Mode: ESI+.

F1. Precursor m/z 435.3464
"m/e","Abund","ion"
"67.054","123","C5H7+"
"69.070","127","C5H9+"
"81.070","383","C6H9+"
"105.070","243","C8H9+"
"109.101","1000","C8H13+"
"127.112","235","C8H15O+"
"145.101","133","C11H13+"
"145.122","231","C8H17O2+"
"157.102","118","C12H13+"
"159.117","194","C12H15+"
"253.195","204",""
"255.211","544",""
"399.327","116","C27H43O2+"
"417.336","349","C27H45O3+"
-> Likely formula C27H46O4 ([M+H]+, ion C27H47O4+). Retention 5.4 min.

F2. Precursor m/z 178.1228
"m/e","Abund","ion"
"58.066","191","C3H8N+"
"88.022","91",""
"91.054","185","C7H7+"
"119.049","504","C8H7O+"
"128.951","42",""
"137.963","25",""
"155.975","112",""
"178.123","1000","C11H16NO+ (precursor)"
-> The ion is C11H16NO+. Retention 7.5 min.
Candidates for C11H16NO [M]+, with the chance of each: trimethyl(phenacyl)azanium, C[N+](C)(C)CC(=O)c1ccccc1, p=0.23 | (3-formylphenyl)methyl-trimethylazanium, C[N+](C)(C)Cc1cccc(C=O)c1, p=0.18 | (2-formylphenyl)methyl-trimethylazanium, C[N+](C)(C)Cc1ccccc1C=O, p=0.17 | (4-formylphenyl)methyl-trimethylazanium, C[N+](C)(C)Cc1ccc(C=O)cc1, p=0.04 | not listed, p=0.38

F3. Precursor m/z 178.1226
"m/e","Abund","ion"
"58.066","200","C3H8N+"
"88.022","133",""
"91.054","94","C7H7+"
"107.956","19",""
"119.049","488","C8H7O+"
"155.975","96",""
"178.123","1000","C11H16NO+ (precursor)"
-> The ion is C11H16NO+. Retention 8.0 min.
Candidates for C11H16NO [M]+, with the chance of each: (3-formylphenyl)methyl-trimethylazanium, C[N+](C)(C)Cc1cccc(C=O)c1, p=0.34 | (2-formylphenyl)methyl-trimethylazanium, C[N+](C)(C)Cc1ccccc1C=O, p=0.27 | trimethyl(phenacyl)azanium, C[N+](C)(C)CC(=O)c1ccccc1, p=0.16 | (4-formylphenyl)methyl-trimethylazanium, C[N+](C)(C)Cc1ccc(C=O)cc1, p=0.04 | not listed, p=0.19

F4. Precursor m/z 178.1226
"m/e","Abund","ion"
"58.066","162","C3H8N+"
"80.886","18",""
"88.021","83",""
"91.054","93","C7H7+"
"119.049","489","C8H7O+"
"132.959","29",""
"155.975","90",""
"178.123","1000","C11H16NO+ (precursor)"
-> The ion is C11H16NO+. Retention 8.5 min.
Candidates for C11H16NO [M]+, with the chance of each: trimethyl(phenacyl)azanium, C[N+](C)(C)CC(=O)c1ccccc1, p=0.23 | (3-formylphenyl)methyl-trimethylazanium, C[N+](C)(C)Cc1cccc(C=O)c1, p=0.18 | (2-formylphenyl)methyl-trimethylazanium, C[N+](C)(C)Cc1ccccc1C=O, p=0.17 | (4-formylphenyl)methyl-trimethylazanium, C[N+](C)(C)Cc1ccc(C=O)cc1, p=0.04 | not listed, p=0.38

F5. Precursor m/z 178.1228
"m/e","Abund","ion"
"58.066","145","C3H8N+"
"88.022","60",""
"91.054","123","C7H7+"
"119.049","513","C8H7O+"
"178.123","1000","C11H16NO+ (precursor)"
-> The ion is C11H16NO+. Class: Benzene and substituted derivatives. Retention 9.0 min.
Candidates for C11H16NO [M]+, with the chance of each: (3-formylphenyl)methyl-trimethylazanium, C[N+](C)(C)Cc1cccc(C=O)c1, p=0.34 | (2-formylphenyl)methyl-trimethylazanium, C[N+](C)(C)Cc1ccccc1C=O, p=0.27 | trimethyl(phenacyl)azanium, C[N+](C)(C)CC(=O)c1ccccc1, p=0.16 | (4-formylphenyl)methyl-trimethylazanium, C[N+](C)(C)Cc1ccc(C=O)cc1, p=0.04 | not listed, p=0.19
